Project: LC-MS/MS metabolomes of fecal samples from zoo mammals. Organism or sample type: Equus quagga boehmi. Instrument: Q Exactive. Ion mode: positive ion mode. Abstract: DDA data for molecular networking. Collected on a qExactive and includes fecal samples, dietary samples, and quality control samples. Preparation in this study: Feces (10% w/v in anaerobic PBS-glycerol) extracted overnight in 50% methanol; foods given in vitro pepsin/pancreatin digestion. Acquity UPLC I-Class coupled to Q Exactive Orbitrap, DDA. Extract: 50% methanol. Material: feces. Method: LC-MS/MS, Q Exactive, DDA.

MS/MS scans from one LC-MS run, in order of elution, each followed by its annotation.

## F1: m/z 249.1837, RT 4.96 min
121.101 = 100.0 C9H13+ (loss of C7H12O2), 249.185 = 97.4 precursor
93.070 = 47.1 C7H9+ (loss of C9H16O2), 107.085 = 43.6 C8H11+ (loss of C8H14O2)
135.117 = 36.5 C10H15+ (loss of C6H10O2), 95.085 = 23.2 C7H11+ (loss of C9H14O2)
81.070 = 22.3 C6H9+ (loss of C10H16O2), 133.101 = 21.7 C10H13+ (loss of C6H12O2)
67.054 = 20.5 C5H7+ (loss of C11H18O2), 79.054 = 20.3 C6H7+ (loss of C10H18O2)
137.096 = 18.3 C9H13O+ (loss of C7H12O), 231.174 = 17.6 C16H23O+ (loss of H2O)
149.096 = 16.3 C10H13O+ (loss of C6H12O), 213.163 = 14.8 C16H21+ (loss of 2 H2O)
119.085 = 14.7 C9H11+ (loss of C7H14O2), 91.054 = 13.5 C7H7+ (loss of C9H18O2)
151.111 = 10.8 C10H15O+ (loss of C6H10O), 109.101 = 10.0 C8H13+ (loss of C8H12O2)
147.117 = 9.9 C11H15+ (loss of C5H10O2), 83.085 = 9.5 C6H11+ (loss of C10H14O2)
153.091 = 9.2 C9H13O2+ (loss of C7H12), 131.085 = 8.3 C10H11+ (loss of C6H14O2)
135.081 = 7.3 C9H11O+ (loss of C7H14O), 203.180 = 7.1 C15H23+ (loss of CH2O2)
145.101 = 6.2 C11H13+ (loss of C5H12O2), 99.080 = 5.6 C6H11O+ (loss of C10H14O)
123.080 = 5.3 C8H11O+ (loss of C8H14O), 171.117 = 4.9 C13H15+ (loss of C3H10O2)
113.096 = 4.5 C7H13O+ (loss of C9H12O), 167.106 = 4.5 C10H15O2+ (loss of C6H10)
97.065 = 4.3 C6H9O+ (loss of C10H16O), 69.070 = 4.2 C5H9+ (loss of C11H16O2)
105.070 = 4.1 C8H9+ (loss of C8H16O2), 149.133 = 4.1 C11H17+ (loss of C5H8O2)
149.012 = 3.8, 189.164 = 3.3
Interpretation: Ion formula C16H25O2+; adduct and structure open.

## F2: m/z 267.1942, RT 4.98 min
249.185 = 100.0 C16H25O2+ (loss of H2O), 137.096 = 76.6 C9H13O+ (loss of C7H14O2)
121.101 = 74.2 C9H13+ (loss of C7H14O3), 133.101 = 54.5 C10H13+ (loss of C6H14O3)
213.164 = 47.0 C16H21+ (loss of 3 H2O), 151.112 = 45.8 C10H15O+ (loss of C6H12O2)
231.174 = 40.1 C16H23O+ (loss of 2 H2O), 135.117 = 36.1 C10H15+ (loss of C6H12O3)
107.086 = 30.2 C8H11+ (loss of C8H16O3), 147.117 = 27.9 C11H15+ (loss of C5H12O3)
93.070 = 23.3 C7H9+ (loss of C9H18O3), 119.085 = 23.2 C9H11+ (loss of C7H16O3)
83.085 = 22.4 C6H11+ (loss of C10H16O3), 95.086 = 18.8 C7H11+ (loss of C9H16O3)
123.080 = 18.1 C8H11O+ (loss of C8H16O2), 183.012 = 17.7
149.096 = 16.9 C10H13O+ (loss of C6H14O2), 81.070 = 16.5 C6H9+ (loss of C10H18O3)
203.178 = 15.2 C15H23+ (loss of CH2O2 + H2O), 91.054 = 14.1 C7H7+ (loss of C9H20O3)
67.054 = 13.5 C5H7+, 135.080 = 13.5 C9H11O+ (loss of C7H16O2)
111.081 = 12.7 C7H11O+ (loss of C9H16O2), 109.101 = 12.4 C8H13+ (loss of C8H14O3)
136.062 = 12.3, 125.096 = 11.9 C8H13O+ (loss of C8H14O2)
153.091 = 11.5, 131.085 = 11.4 C10H11+ (loss of C6H16O3)
145.101 = 10.5 C11H13+ (loss of C5H14O3), 267.196 = 10.2 precursor
79.054 = 9.1 C6H7+ (loss of C10H20O3), 97.065 = 7.6 C6H9O+ (loss of C10H18O2)
69.070 = 7.5 C5H9+ (loss of C11H18O3), 185.132 = 7.4
105.070 = 7.4 C8H9+ (loss of C8H18O3), 182.014 = 7.1
Interpretation: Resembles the [M+H-2H2O]+ spectrum of FA 18:2;O3 (m/z 293.2111); the precursor differs by -C2H2. That gives C16H27O3+. The scaffold is a hypothesis.

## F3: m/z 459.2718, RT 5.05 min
285.184 = 100.0 C19H25O2+ (loss of C8H14O4), 269.190 = 81.3 C19H25O+ (loss of C8H14O5)
257.190 = 71.0 C18H25O+, 251.179 = 67.6 C19H23+
109.065 = 56.6 C7H9O+, 459.273 = 39.6 precursor
267.174 = 28.1 C19H23O+ (loss of C8H16O5), 441.266 = 24.7
227.179 = 22.8 C17H23+, 99.044 = 22.0 C5H7O2+
159.117 = 19.1 C12H15+, 209.132 = 16.8 C16H17+
213.163 = 16.1 C16H21+, 133.101 = 16.1 C10H13+
249.164 = 14.9 C19H21+, 119.086 = 8.6 C9H11+
107.085 = 8.5 C8H11+, 157.101 = 8.2 C12H13+
95.085 = 7.9 C7H11+, 423.254 = 7.8 C27H35O4+ (loss of 2 H2O)
147.117 = 7.6 C11H15+, 145.101 = 7.6 C11H13+
165.091 = 7.3 C10H13O2+, 127.039 = 7.1 C6H7O3+
109.101 = 7.1 C8H13+, 135.116 = 6.6 C10H15+
81.070 = 6.6 C6H9+, 121.102 = 6.5 C9H13+
169.101 = 6.4 C13H13+, 211.149 = 6.3 C16H19+
239.179 = 6.3 C18H23+, 191.108 = 6.2 C12H15O2+
175.112 = 6.2 C12H15O+, 123.080 = 5.9 C8H11O+
197.133 = 5.9 C15H17+, 279.212 = 5.8
Interpretation: Ion formula C27H39O6+; adduct and structure open.

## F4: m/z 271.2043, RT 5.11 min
271.206 = 100.0 precursor, 171.117 = 45.3 C13H15+ (loss of C6H12O)
253.195 = 42.0 C19H25+ (loss of H2O), 145.101 = 35.4 C11H13+ (loss of C8H14O)
173.133 = 27.7 C13H17+ (loss of C6H10O), 149.133 = 25.9 C11H17+ (loss of C8H10O)
159.117 = 25.1 C12H15+ (loss of C7H12O), 211.148 = 23.5 C16H19+ (loss of C3H8O)
227.179 = 19.4 C17H23+ (loss of C2H4O), 197.133 = 19.3 C15H17+ (loss of C4H10O)
95.086 = 19.0 C7H11+ (loss of C12H16O), 231.159 = 18.0
113.096 = 16.8 C7H13O+ (loss of C12H14), 187.148 = 16.2 C14H19+ (loss of C5H8O)
69.070 = 16.1 C5H9+, 81.070 = 15.8 C6H9+ (loss of C13H18O)
109.101 = 14.9 C8H13+ (loss of C11H14O), 167.143 = 14.0 C11H19O+ (loss of C8H8)
157.101 = 13.4 C12H13+ (loss of C7H14O), 83.085 = 12.9 C6H11+ (loss of C13H16O)
169.101 = 11.6 C13H13+ (loss of C6H14O), 215.143 = 11.5 C15H19O+ (loss of C4H8)
213.163 = 11.3 C16H21+ (loss of C3H6O), 231.054 = 10.5
131.085 = 10.0 C10H11+ (loss of C9H16O), 123.117 = 9.6 C9H15+ (loss of C10H12O)
183.117 = 9.4 C14H15+ (loss of C5H12O), 185.132 = 8.3 C14H17+ (loss of C5H10O)
229.092 = 5.4, 161.132 = 5.3 C12H17+ (loss of C7H10O)
67.055 = 5.3 C5H7+, 97.101 = 5.2 C7H13+ (loss of C12H14O)
147.117 = 5.2 C11H15+ (loss of C8H12O), 111.081 = 4.9 C7H11O+ (loss of C12H16)
155.085 = 4.9 C12H11+ (loss of C7H16O), 93.070 = 4.9 C7H9+ (loss of C12H18O)
Interpretation: Ion formula C19H27O+; adduct and structure open.

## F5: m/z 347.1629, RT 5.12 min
329.153 = 100.0 C23H21O2+ (loss of H2O), 291.138 = 98.9 C20H19O2+ (loss of C3H4O)
311.143 = 95.1 C23H19O+ (loss of 2 H2O), 299.143 = 37.6 C22H19O+ (loss of CH4O2)
273.127 = 29.7 C20H17O+ (loss of C3H6O2), 317.152 = 13.5
293.131 = 11.1, 290.151 = 7.5
296.144 = 6.4, 255.118 = 6.0
272.140 = 2.7, 271.141 = 2.1
314.153 = 1.9, 305.170 = 1.9
107.085 = 1.8, 281.134 = 1.6
81.070 = 1.6, 227.084 = 1.6
254.130 = 1.6, 289.346 = 1.5
289.150 = 1.5, 197.131 = 1.4
95.086 = 1.3, 57.988 = 1.0
Interpretation: The ion is best explained as C23H23O3+.

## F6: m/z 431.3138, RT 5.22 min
395.293 = 100.0 C27H39O2+ (loss of 2 H2O), 271.206 = 46.9 C19H27O+ (loss of C8H16O3)
377.283 = 45.2 C27H37O+ (loss of 3 H2O), 413.308 = 42.9
287.200 = 36.0 C19H27O2+ (loss of C8H16O2), 145.102 = 34.0 C11H13+
251.179 = 33.7, 269.189 = 32.1 C19H25O+ (loss of C8H18O3)
253.195 = 28.8 C19H25+ (loss of C8H18O4), 213.163 = 26.5 C16H21+
81.070 = 26.0 C6H9+, 121.101 = 23.2 C9H13+
225.164 = 23.1 C17H21+, 109.101 = 23.1 C8H13+
159.117 = 21.3 C12H15+, 211.148 = 20.9 C16H19+
95.085 = 20.2 C7H11+, 157.102 = 19.5 C12H13+
171.116 = 17.9 C13H15+, 147.117 = 17.6 C11H15+
431.320 = 13.9 precursor, 295.206 = 10.5
235.168 = 9.6, 197.133 = 9.5 C15H17+
119.085 = 9.4 C9H11+, 123.117 = 9.4 C9H15+
93.070 = 9.1 C7H9+, 367.300 = 9.1 C26H39O+ (loss of CH2O2 + H2O)
97.101 = 8.4 C7H13+, 195.116 = 8.4 C15H15+
285.184 = 8.2 C19H25O2+ (loss of C8H18O2), 85.065 = 8.1 C5H9O+
249.163 = 8.1, 231.174 = 7.9 C16H23O+
99.080 = 7.8 C6H11O+, 239.180 = 7.8 C18H23+ (loss of C9H20O4)
Interpretation: Ion formula C27H43O4+; adduct and structure open. Class: Steroids and steroid derivatives.

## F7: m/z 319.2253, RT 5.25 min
273.221 = 100.0 C19H29O+ (loss of CH2O2), 175.148 = 90.1 C13H19+ (loss of C7H12O3)
255.210 = 56.2 C19H27+ (loss of CH2O2 + H2O), 231.175 = 46.4 C16H23O+ (loss of C4H8O2)
319.224 = 42.4 precursor, 301.216 = 32.7 C20H29O2+ (loss of H2O)
149.132 = 29.5 C11H17+ (loss of C9H14O3), 159.117 = 25.9 C12H15+ (loss of C8H16O3)
95.085 = 22.4 C7H11+, 161.132 = 20.9 C12H17+ (loss of C8H14O3)
109.101 = 19.4 C8H13+, 81.070 = 17.1 C6H9+
119.086 = 15.6 C9H11+, 145.101 = 15.3 C11H13+ (loss of C9H18O3)
139.112 = 13.3 C9H15O+ (loss of C11H16O2), 144.080 = 13.3
147.117 = 11.5 C11H15+ (loss of C9H16O3), 213.163 = 8.2 C16H21+ (loss of C4H10O3)
256.263 = 8.0, 135.117 = 7.0 C10H15+ (loss of C10H16O3)
107.086 = 6.8 C8H11+, 223.066 = 6.7
173.133 = 6.7 C13H17+ (loss of C7H14O3), 125.096 = 6.2 C8H13O+ (loss of C12H18O2)
123.117 = 5.9 C9H15+ (loss of C11H16O3), 83.085 = 5.7 C6H11+
133.101 = 5.6 C10H13+ (loss of C10H18O3), 121.101 = 5.4 C9H13+ (loss of C11H18O3)
93.070 = 5.3 C7H9+, 185.134 = 5.3
129.090 = 5.1 C7H13O2+ (loss of C13H18O), 163.149 = 4.8 C12H19+ (loss of C8H12O3)
189.129 = 4.7, 163.112 = 4.6 C11H15O+ (loss of C9H16O2)
283.204 = 4.6, 67.054 = 4.4 C5H7+
Interpretation: Ion formula C20H31O3+; adduct and structure open.

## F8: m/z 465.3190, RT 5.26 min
289.216 = 100.0 C19H29O2+ (loss of C8H16O4), 271.205 = 26.2 C19H27O+ (loss of C8H18O5)
177.091 = 25.4 C11H13O2+, 253.195 = 24.6 C19H25+
109.065 = 19.4 C7H9O+, 287.200 = 3.3
272.209 = 3.3, 131.086 = 3.2
287.163 = 3.1, 147.117 = 3.0
95.085 = 2.9, 129.055 = 2.7
161.132 = 2.7, 254.198 = 2.6
107.086 = 2.6, 121.101 = 2.6
429.300 = 2.5, 305.210 = 2.3
145.101 = 2.3, 273.220 = 2.2
259.168 = 2.2, 113.060 = 2.1
252.158 = 2.0, 269.188 = 2.0
133.101 = 1.4, 157.102 = 1.4
290.219 = 1.3, 447.310 = 1.3
447.108 = 1.2, 171.117 = 1.2
109.101 = 1.1, 255.210 = 1.1
350.229 = 1.1, 389.230 = 1.1
159.117 = 1.1, 111.044 = 1.0
Interpretation: Ion formula C27H45O6+; adduct and structure open.

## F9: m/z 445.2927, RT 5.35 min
271.205 = 100.0 C19H27O+ (loss of C8H14O4), 253.195 = 69.4 C19H25+ (loss of C8H16O5)
99.044 = 28.0 C5H7O2+, 427.283 = 25.9 C27H39O4+ (loss of H2O)
127.039 = 22.5 C6H7O3+, 409.273 = 19.8 C27H37O3+ (loss of 2 H2O)
121.101 = 18.4 C9H13+, 445.297 = 16.8 precursor
215.179 = 16.2 C16H23+, 211.096 = 15.5 C11H15O4+
269.190 = 14.3 C19H25O+ (loss of C8H16O4), 147.117 = 13.0 C11H15+
101.060 = 12.0 C5H9O2+, 243.211 = 11.5 C18H27+
283.243 = 11.1 C21H31+ (loss of C6H10O5), 135.117 = 10.0 C10H15+
241.195 = 9.5 C18H25+, 397.273 = 9.4 C26H37O3+ (loss of CH4O2)
145.101 = 9.2 C11H13+, 251.179 = 8.4 C19H23+ (loss of C8H18O5)
95.086 = 8.4 C7H11+, 159.117 = 8.3 C12H15+
109.101 = 7.9 C8H13+, 171.117 = 7.7 C13H15+
131.085 = 7.5 C10H11+, 399.287 = 7.2
173.132 = 7.2 C13H17+, 129.091 = 7.0 C7H13O2+
109.065 = 6.9 C7H9O+, 143.086 = 6.9 C11H11+
149.132 = 6.4 C11H17+, 145.049 = 6.3 C6H9O4+
133.101 = 6.1 C10H13+, 81.070 = 6.0 C6H9+
225.164 = 5.8 C17H21+, 201.164 = 5.5 C15H21+
Interpretation: Ion formula C27H41O5+; adduct and structure open. Class: Steroids and steroid derivatives.

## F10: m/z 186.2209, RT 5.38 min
186.222 = 100.0 precursor, 57.070 = 64.6 C4H9+ (loss of C8H19N)
71.086 = 44.8 C5H11+ (loss of C7H17N), 85.101 = 24.8 C6H13+ (loss of C6H15N)
163.018 = 4.1, 121.966 = 2.3
88.022 = 1.6, 145.008 = 1.5
Interpretation: Ion formula C12H28N+; adduct and structure open. Class: Organonitrogen compounds.

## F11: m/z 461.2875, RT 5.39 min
287.200 = 100.0 C19H27O2+ (loss of C8H14O4), 269.190 = 81.3 C19H25O+ (loss of C8H16O5)
271.205 = 76.8 C19H27O+ (loss of C8H14O5), 253.195 = 58.0 C19H25+
301.179 = 53.2 C19H25O3+ (loss of C8H16O3), 443.280 = 47.9 C27H39O5+ (loss of H2O)
99.044 = 33.2 C5H7O2+, 127.039 = 28.1 C6H7O3+
251.179 = 27.6 C19H23+, 147.117 = 25.1 C11H15+
109.065 = 24.6 C7H9O+, 425.269 = 23.8 C27H37O4+ (loss of 2 H2O)
171.117 = 18.3 C13H15+, 121.101 = 10.0 C9H13+
93.070 = 9.6 C7H9+, 109.101 = 9.6 C8H13+
299.237 = 9.4 C21H31O+ (loss of C6H10O5), 143.034 = 8.9 C6H7O4+
107.086 = 8.8 C8H11+, 101.059 = 8.6 C5H9O2+
143.086 = 8.5 C11H11+, 145.101 = 8.3 C11H13+
159.117 = 8.1 C12H15+, 283.169 = 8.0 C19H23O2+ (loss of C8H18O4)
169.101 = 7.9 C13H13+, 157.100 = 7.8 C12H13+
133.101 = 7.8 C10H13+, 221.117 = 7.7 C13H17O3+
281.227 = 7.7 C21H29+ (loss of C6H12O6), 267.175 = 7.5 C19H23O+ (loss of C8H18O5)
213.163 = 7.4 C16H21+, 161.132 = 7.3 C12H17+
285.185 = 7.0 C19H25O2+ (loss of C8H16O4), 397.275 = 6.9 C26H37O3+ (loss of CH2O2 + H2O)
135.117 = 6.9 C10H15+, 95.086 = 6.8 C7H11+
Interpretation: Ion formula C27H41O6+; adduct and structure open. Class: Steroids and steroid derivatives.

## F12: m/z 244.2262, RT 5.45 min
244.227 = 100.0 precursor, 198.221 = 57.7 C13H28N+ (loss of CH2O2)
76.039 = 28.6 C2H6NO2+ (loss of C12H24), 57.070 = 23.2 C4H9+ (loss of C10H21NO2)
71.086 = 15.2 C5H11+ (loss of C9H19NO2), 85.101 = 8.4 C6H13+ (loss of C8H17NO2)
203.060 = 2.2, 221.071 = 1.5
62.060 = 1.3, 76.076 = 1.1
186.009 = 0.9, 226.217 = 0.9
69.070 = 0.9
Interpretation: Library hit: CCCCCCCCCCCCNCC(=O)O; C14H29NO2; [M+H]+. Chain isomers are possible.
